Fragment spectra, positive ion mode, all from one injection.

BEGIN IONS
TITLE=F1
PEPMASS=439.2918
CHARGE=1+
70.0653 14 C4H8N+
86.0967 6 C5H12N+
98.0596 6 C5H8NO+
116.0723 7 C5H10NO2+
126.0562 3
183.1505 46 C10H19N2O+
184.1547 5
195.1124 6 C10H15N2O2+
211.1429 39 C11H19N2O2+
212.1457 4
229.1551 100 C11H21N2O3+
230.1602 13
324.2276 4
326.2077 69
327.2093 11
END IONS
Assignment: Ion C22H39N4O5+, likely [M+H]+ of C22H38N4O5; structure open. Likely class: Polypeptides. tR 156 s.
Chance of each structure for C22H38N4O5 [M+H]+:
CC(C)CC(N)C(=O)N1CCCC1C(=O)N1CCCC1C(=O)NC(CC(C)C)C(=O)O: 0.13
CCC(C)C(N)C(=O)N1CCCC1C(=O)N1CCCC1C(=O)NC(CC(C)C)C(=O)O (in silico): 0.06
CCC(C)C(N)C(=O)N1CCCC1C(=O)N1CCCC1C(=O)NC(C(=O)O)C(C)CC (in silico): 0.05
CCC(C)C(NC(=O)C1CCCN1C(=O)C1CCCN1C(=O)C(N)CC(C)C)C(=O)O (in silico): 0.04
something else: 0.72

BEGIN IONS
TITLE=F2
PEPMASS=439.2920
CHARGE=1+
70.0662 8 C4H8N+
86.0972 11 C5H12N+
98.0590 6 C5H8NO+
116.0697 5 C5H10NO2+
126.0577 4
167.1252 3
183.1492 79 C10H19N2O+
184.1528 6
211.1448 80 C11H19N2O2+
212.1497 7
213.1332 4
229.1563 100
230.1584 9
324.2261 3
326.2073 68 C16H28N3O4+
327.2128 11
328.2276 4
END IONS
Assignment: Ion C22H39N4O5+, likely [M+H]+ of C22H38N4O5; structure open. Likely class: Polypeptides. tR 158 s.
Chance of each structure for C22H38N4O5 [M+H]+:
CC(C)CC(N)C(=O)N1CCCC1C(=O)N1CCCC1C(=O)NC(CC(C)C)C(=O)O: 0.09
CCC(C)C(N)C(=O)N1CCCC1C(=O)N1CCCC1C(=O)NC(CC(C)C)C(=O)O (in silico): 0.07
CCC(C)C(NC(=O)C1CCCN1C(=O)C1CCCN1C(=O)C(N)CC(C)C)C(=O)O (in silico): 0.04
CCC(C)C(N)C(=O)N1CCCC1C(=O)N1CCCC1C(=O)NC(C(=O)O)C(C)CC (in silico): 0.04
something else: 0.76

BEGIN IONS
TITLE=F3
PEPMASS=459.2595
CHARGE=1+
70.0682 6
98.0589 7 C5H8NO+
157.0980 3
165.0508 4 C4H9N2O5+
167.1210 4
169.1352 43 C9H17N2O+
195.1093 5 C5H15N4O4+
197.1295 24 C10H17N2O2+
243.0731 3
263.1395 78 C14H19N2O3+
264.1400 9
348.1929 10
360.1917 100 C19H26N3O4+ loss of C5H9NO
360.7811 3
361.1959 10
364.2176 5
END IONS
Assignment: Ion C24H35N4O5+, likely [M+H]+ of C24H34N4O5; structure open. Likely class: Polypeptides. tR 160 s.
Chance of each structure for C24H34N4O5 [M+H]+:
CC(C)C(N)C(=O)N1CCCC1C(=O)N1CCCC1C(=O)NC(Cc1ccccc1)C(=O)O (in silico): 0.23
something else: 0.77

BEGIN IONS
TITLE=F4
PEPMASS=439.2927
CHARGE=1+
70.0656 8 C4H8N+
86.0974 8 C5H12N+
98.0606 3
116.0712 16 C5H10NO2+
183.1495 100 C10H19N2O+
184.1520 12
211.1451 100 C11H19N2O2+
212.1474 12
229.1558 24 C11H21N2O3+
324.2301 5 C17H30N3O3+
326.2092 14
END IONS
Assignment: Ion C22H39N4O5+, likely [M+H]+ of C22H38N4O5; structure open. Likely class: Polypeptides. tR 162 s.
Chance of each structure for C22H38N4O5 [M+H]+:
CC(C)CC(N)C(=O)N1CCCC1C(=O)NC(CC(C)C)C(=O)N1CCCC1C(=O)O (in silico): 0.07
CCC(C)C(N)C(=O)N1CCCC1C(=O)NC(CC(C)C)C(=O)N1CCCC1C(=O)O (in silico): 0.04
CCC(C)C(NC(=O)C1CCCN1C(=O)C(N)CC(C)C)C(=O)N1CCCC1C(=O)O (in silico): 0.03
something else: 0.86

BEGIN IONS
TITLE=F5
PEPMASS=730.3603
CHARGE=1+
70.0675 5
129.1054 4
130.0852 3
147.1113 11
167.0827 6 C8H11N2O2+
215.0920 4
217.1332 40 C13H17N2O+
218.1404 6
226.1552 16 C11H20N3O2+
244.1665 100 C11H22N3O3+
245.1598 10
340.1339 15
391.2356 5
459.1977 9
487.2107 6
488.2883 11
489.2953 5
730.3588 39 C35H52N7O8S+ precursor
END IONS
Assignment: Ion C35H52N7O8S+, likely [M+H]+ of C35H51N7O8S; structure open. Likely class: Polypeptides. tR 162 s.
Chance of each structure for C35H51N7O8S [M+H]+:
CSCCC(NC(=O)C1CCC(=O)N1)C(=O)N1CCCC1C(=O)NC(Cc1ccccc1)C(=O)N1CCCC1C(=O)NC(CCCCN)C(=O)O (in silico): 0.22
something else: 0.78

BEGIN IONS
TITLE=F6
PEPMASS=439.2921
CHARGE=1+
70.0654 8 C4H8N+
86.0968 7 C5H12N+
116.0720 11 C5H10NO2+
183.1496 85 C10H19N2O+
184.1524 12
211.1448 100 C11H19N2O2+
212.1475 9
229.1536 16 C11H21N2O3+
324.2312 3
326.2091 14
END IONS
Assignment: Ion C22H39N4O5+, likely [M+H]+ of C22H38N4O5; structure open. Likely class: Polypeptides. tR 164 s.
Chance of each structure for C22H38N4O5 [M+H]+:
CC(C)CC(N)C(=O)N1CCCC1C(=O)NC(CC(C)C)C(=O)N1CCCC1C(=O)O (in silico): 0.07
CCC(C)C(N)C(=O)N1CCCC1C(=O)NC(CC(C)C)C(=O)N1CCCC1C(=O)O (in silico): 0.04
CCC(C)C(NC(=O)C1CCCN1C(=O)C(N)CC(C)C)C(=O)N1CCCC1C(=O)O (in silico): 0.03
something else: 0.86

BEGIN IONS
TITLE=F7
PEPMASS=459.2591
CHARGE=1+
70.0691 10
71.0650 7
151.1224 6 C9H15N2+
166.0892 9
169.1324 23 C9H17N2O+
170.1387 7
195.1126 8 C10H15N2O2+
197.1287 29 C10H17N2O2+
229.1468 7 C13H17N4+
261.1454 7
263.1399 100
264.1421 14
318.2160 6 C18H28N3O2+
360.1876 82 C19H26N3O4+ loss of C5H9NO
361.1839 28 C18H25N4O4+ loss of C6H10O
364.2112 11 C20H30NO5+ loss of C4H5N3
390.6749 6
443.2583 7
END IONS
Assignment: Ion C24H35N4O5+, likely [M+H]+ of C24H34N4O5; structure open. Likely class: Polypeptides. tR 164 s.
Chance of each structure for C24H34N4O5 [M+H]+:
CC(C)C(N)C(=O)N1CCCC1C(=O)N1CCCC1C(=O)NC(Cc1ccccc1)C(=O)O (in silico): 0.23
something else: 0.77

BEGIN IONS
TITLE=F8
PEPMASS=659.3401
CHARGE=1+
70.0666 6 C4H8N+
120.0824 5 C8H10N+
141.1025 11 C7H13N2O+
169.0975 28 C8H13N2O2+
199.1084 12 C9H15N2O3+
217.1314 5
227.1030 41
229.1193 9
245.1216 10
247.1274 8
298.1504 4
316.1673 7
344.1829 100
345.1807 20
374.1649 5 C14H24N5O7+
413.2122 7
491.2477 12
659.3398 7 C32H47N6O9+ precursor
END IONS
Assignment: Ion C32H47N6O9+, likely [M+H]+ of C32H46N6O9; structure open. Likely class: Carboxylic acids and derivatives. tR 164 s.
Chance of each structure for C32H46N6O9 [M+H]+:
CC(N)C(=O)N1CCCC1C(=O)NC(Cc1ccccc1)C(=O)N1CCCC1C(=O)NC(CCC(=O)O)C(=O)NC(C(=O)O)C(C)C (in silico): 0.23
something else: 0.77

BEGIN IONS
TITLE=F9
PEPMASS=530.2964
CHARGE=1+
70.0611 6
86.0935 3
120.0806 23 C8H10N+
127.0862 16 C6H11N2O+
155.0827 41 C7H11N2O2+
217.1347 18 C13H17N2O+
229.1536 100 C11H21N2O3+
230.1574 16
245.1280 7 C14H17N2O2+
246.1501 3
274.1612 5 C20H20N+
286.1739 29
302.1589 11
371.2067 4
383.2280 28 C18H31N4O5+
384.2215 5
443.2180 4
512.2703 4
END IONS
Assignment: Ion C27H40N5O6+, likely [M+H]+ of C27H39N5O6; structure open. Likely class: Polypeptides. tR 164 s.
Chance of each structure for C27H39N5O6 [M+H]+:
CCC(C)C(NC(=O)C1CCCN1C(=O)CNC(=O)C1CCCN1C(=O)C(N)Cc1ccccc1)C(=O)O: 0.38
CC(C)CC(NC(=O)C1CCCN1C(=O)CNC(=O)C1CCCN1C(=O)C(N)Cc1ccccc1)C(=O)O (in silico): 0.12
something else: 0.50

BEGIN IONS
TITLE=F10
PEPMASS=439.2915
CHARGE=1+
70.0649 10 C4H8N+
86.0956 9 C5H12N+
116.0725 17
126.0552 5 C6H8NO2+
183.1495 100 C10H19N2O+
184.1521 12
211.1456 82
212.1477 6
229.1540 17 C11H21N2O3+
324.2325 6
326.2069 16 C16H28N3O4+
END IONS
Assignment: Ion C22H39N4O5+, likely [M+H]+ of C22H38N4O5; structure open. Likely class: Polypeptides. tR 166 s.
Chance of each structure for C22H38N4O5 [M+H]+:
CC(C)CC(N)C(=O)N1CCCC1C(=O)NC(CC(C)C)C(=O)N1CCCC1C(=O)O (in silico): 0.07
CCC(C)C(N)C(=O)N1CCCC1C(=O)NC(CC(C)C)C(=O)N1CCCC1C(=O)O (in silico): 0.04
CCC(C)C(NC(=O)C1CCCN1C(=O)C(N)CC(C)C)C(=O)N1CCCC1C(=O)O (in silico): 0.03
something else: 0.86

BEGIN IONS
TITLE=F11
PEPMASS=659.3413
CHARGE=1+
120.0824 5 C8H10N+
141.1024 14 C7H13N2O+
169.0978 19 C8H13N2O2+
199.1079 12 C9H15N2O3+
217.1354 5 C13H17N2O+
227.1049 35
228.1084 5
229.1187 10
245.1281 7 C14H17N2O2+
298.1563 4
316.1656 8 C17H22N3O3+
326.1693 7
344.1823 100
345.1860 12
413.2214 3
491.2544 8
588.3011 3
659.3344 6 C32H47N6O9+ precursor
END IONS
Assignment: Ion C32H47N6O9+, likely [M+H]+ of C32H46N6O9; structure open. Likely class: Carboxylic acids and derivatives. tR 166 s.
Chance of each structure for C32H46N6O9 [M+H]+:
CC(N)C(=O)N1CCCC1C(=O)NC(Cc1ccccc1)C(=O)N1CCCC1C(=O)NC(CCC(=O)O)C(=O)NC(C(=O)O)C(C)C (in silico): 0.22
something else: 0.78

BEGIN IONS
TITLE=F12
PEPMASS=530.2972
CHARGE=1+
70.0683 3
120.0814 11 C8H10N+
127.0875 25 C6H11N2O+
128.0886 3
155.0813 36 C7H11N2O2+
183.1511 6 C10H19N2O+
217.1333 13 C13H17N2O+
229.1541 100 C11H21N2O3+
230.1541 10 C15H20NO+
231.1564 3
245.1302 6
274.1530 3
284.1393 11 C16H18N3O2+
286.1773 13
302.1475 6
337.2253 5
383.2259 21
393.2110 4
END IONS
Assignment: Ion C27H40N5O6+, likely [M+H]+ of C27H39N5O6; structure open. Likely class: Polypeptides. tR 170 s.
Chance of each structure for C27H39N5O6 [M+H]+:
CCC(C)C(NC(=O)C1CCCN1C(=O)C(Cc1ccccc1)NC(=O)C1CCCN1C(=O)CN)C(=O)O: 0.49
CC(C)CC(NC(=O)C1CCCN1C(=O)C(Cc1ccccc1)NC(=O)C1CCCN1C(=O)CN)C(=O)O: 0.21
something else: 0.30

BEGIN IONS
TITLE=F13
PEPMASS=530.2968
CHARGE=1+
70.0638 6 C4H8N+
120.0809 4 C8H10N+
127.0887 21
155.0807 29 C7H11N2O2+
183.1483 7 C10H19N2O+
217.1346 9 C13H17N2O+
229.1544 100 C11H21N2O3+
230.1579 17
245.1302 4
256.1503 3
284.1377 4
286.1743 8
302.1509 5 C16H20N3O3+
383.2276 9 C18H31N4O5+
END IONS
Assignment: Ion C27H40N5O6+, likely [M+H]+ of C27H39N5O6; structure open. Likely class: Polypeptides. tR 173 s.
Chance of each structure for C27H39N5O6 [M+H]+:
CCC(C)C(NC(=O)C1CCCN1C(=O)C(Cc1ccccc1)NC(=O)C1CCCN1C(=O)CN)C(=O)O: 0.49
CC(C)CC(NC(=O)C1CCCN1C(=O)C(Cc1ccccc1)NC(=O)C1CCCN1C(=O)CN)C(=O)O: 0.21
something else: 0.30

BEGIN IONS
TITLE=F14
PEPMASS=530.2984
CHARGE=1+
70.0659 5 C4H8N+
120.0813 6 C8H10N+
127.0868 19 C6H11N2O+
155.0812 22 C7H11N2O2+
183.1486 4
217.1304 3
229.1554 100 C11H21N2O3+
230.1583 9
274.1571 3
284.1398 4 C16H18N3O2+
302.1494 3
END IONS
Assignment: Ion C27H40N5O6+, likely [M+H]+ of C27H39N5O6; structure open. Likely class: Polypeptides. tR 175 s.
Chance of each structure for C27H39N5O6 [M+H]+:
CCC(C)C(NC(=O)C1CCCN1C(=O)C(Cc1ccccc1)NC(=O)C1CCCN1C(=O)CN)C(=O)O: 0.49
CC(C)CC(NC(=O)C1CCCN1C(=O)C(Cc1ccccc1)NC(=O)C1CCCN1C(=O)CN)C(=O)O: 0.21
something else: 0.30

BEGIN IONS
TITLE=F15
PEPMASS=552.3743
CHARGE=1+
70.0658 4 C4H8N+
83.0517 4
86.0996 9
139.0937 4
155.1629 4
183.1516 27
211.1449 49 C11H19N2O2+
212.1452 6
229.1526 100 C11H21N2O3+
230.1572 8
231.1641 6
298.1228 4 C21H16NO+
306.2139 6
318.2393 5
324.2350 8 C15H34NO6+
394.2998 6
421.2752 6
490.2583 5
END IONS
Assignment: Ion C28H50N5O6+, likely [M+H]+ of C28H49N5O6; structure open. tR 187 s.
Chance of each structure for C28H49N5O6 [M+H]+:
CC(C)CC(N)C(=O)N1CCCC1C(=O)NC(CC(C)C)C(=O)N1CCCC1C(=O)NC(CC(C)C)C(=O)O: 0.17
CCC(C)C(N)C(=O)N1CCCC1C(=O)NC(C(=O)N1CCCC1C(=O)NC(C(=O)O)C(C)CC)C(C)CC (in silico): 0.16
something else: 0.67

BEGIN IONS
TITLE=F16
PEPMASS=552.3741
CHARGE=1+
86.0936 4
167.1508 4
183.1498 31 C10H19N2O+
184.1230 4
189.0617 4 C5H9N4O4+
211.1426 38
212.1454 8
227.1829 5
229.1550 100 C11H21N2O3+
230.1567 11
235.1194 4
248.1676 3
266.1494 3
296.2435 4
306.2173 7 C17H28N3O2+
324.2337 7
467.1648 5
538.9587 4
END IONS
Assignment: Ion C28H50N5O6+, likely [M+H]+ of C28H49N5O6; structure open. tR 189 s.
Chance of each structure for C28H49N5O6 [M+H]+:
CC(C)CC(N)C(=O)N1CCCC1C(=O)NC(CC(C)C)C(=O)N1CCCC1C(=O)NC(CC(C)C)C(=O)O: 0.33
CCC(C)C(N)C(=O)N1CCCC1C(=O)NC(C(=O)N1CCCC1C(=O)NC(C(=O)O)C(C)CC)C(C)CC (in silico): 0.10
something else: 0.57

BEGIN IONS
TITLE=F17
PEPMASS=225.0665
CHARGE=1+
127.0167 9
128.0629 4
130.0445 5
152.0479 15 C11H6N+ loss of C2H3NO2
159.0678 5
170.0557 7
179.0603 100 C12H7N2+ loss of CH2O2
180.0646 38
181.0704 10
182.0722 4
195.0950 5
197.0699 12 C12H9N2O+ loss of CO
207.0549 29 C13H7N2O+ loss of H2O
208.0524 4
223.0228 17
225.0639 18 C13H9N2O2+ precursor
END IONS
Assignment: C13H8N2O2, seen as [M+H]+; assigned to phenazine-1-carboxylic acid, O=C(O)c1cccc2nc3ccccc3nc12. Likely class: Diazanaphthalenes. tR 202 s.
Chance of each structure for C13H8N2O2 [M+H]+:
phenazine-1-carboxylic acid, O=C(O)c1cccc2nc3ccccc3nc12: 0.93
something else: 0.07

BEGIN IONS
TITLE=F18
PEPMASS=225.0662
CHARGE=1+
152.0469 12
170.0591 4 C11H8NO+ loss of C2HNO
171.0596 5
179.0601 100 C12H7N2+ loss of CH2O2
180.0624 26
197.0690 9 C12H9N2O+ loss of CO
207.0548 36 C13H7N2O+ loss of H2O
208.0565 4
225.0654 12 C13H9N2O2+ precursor
END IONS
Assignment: C13H8N2O2, seen as [M+H]+; assigned to phenazine-1-carboxylic acid, O=C(O)c1cccc2nc3ccccc3nc12. Likely class: Diazanaphthalenes. tR 204 s.
Chance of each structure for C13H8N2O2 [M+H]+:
phenazine-1-carboxylic acid, O=C(O)c1cccc2nc3ccccc3nc12: 0.94
something else: 0.06

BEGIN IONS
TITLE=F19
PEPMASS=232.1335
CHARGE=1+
131.0715 11
146.0593 39 C9H8NO+ loss of C5H10O
147.0694 34
159.0760 15
162.0563 15 C9H8NO2+ loss of C5H10
172.0399 10
175.0638 100
176.0673 5
186.0589 9
188.0640 9
232.1345 78 C14H18NO2+ precursor
END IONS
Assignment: Ion C14H18NO2+, likely [M+H]+ of C14H17NO2; structure open. tR 213 s.
Chance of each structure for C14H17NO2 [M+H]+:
3-hydroxy-2-pentyl-1H-quinolin-4-one, CCCCCc1nc2ccccc2c(O)c1O (in silico): 0.09
CCCCCc1cc(=O)c2cc(O)ccc2[nH]1 (in silico): 0.03
something else: 0.88

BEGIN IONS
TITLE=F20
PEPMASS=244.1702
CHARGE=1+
120.0392 5
147.0695 11
154.0827 5
158.0561 6
159.0679 71
160.0666 4
172.0741 30 C11H10NO+ loss of C5H12
173.0831 5
175.0595 22
184.0726 14
185.0809 15
186.0783 8
198.1243 4
200.1120 5
202.0825 4
211.0044 4
242.1527 20
244.1696 100 C16H22NO+ precursor
END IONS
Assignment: C16H21NO, seen as [M+H]+; assigned to HHQ, CCCCCCCc1cc(=O)c2ccccc2[nH]1. Likely class: Quinolines and derivatives. tR 233 s.
Chance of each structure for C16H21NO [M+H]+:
HHQ, CCCCCCCc1cc(=O)c2ccccc2[nH]1: 0.92
something else: 0.08

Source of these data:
Organism: Pseudomonas aeruginosa
Acquired on: microTOF LC
Sample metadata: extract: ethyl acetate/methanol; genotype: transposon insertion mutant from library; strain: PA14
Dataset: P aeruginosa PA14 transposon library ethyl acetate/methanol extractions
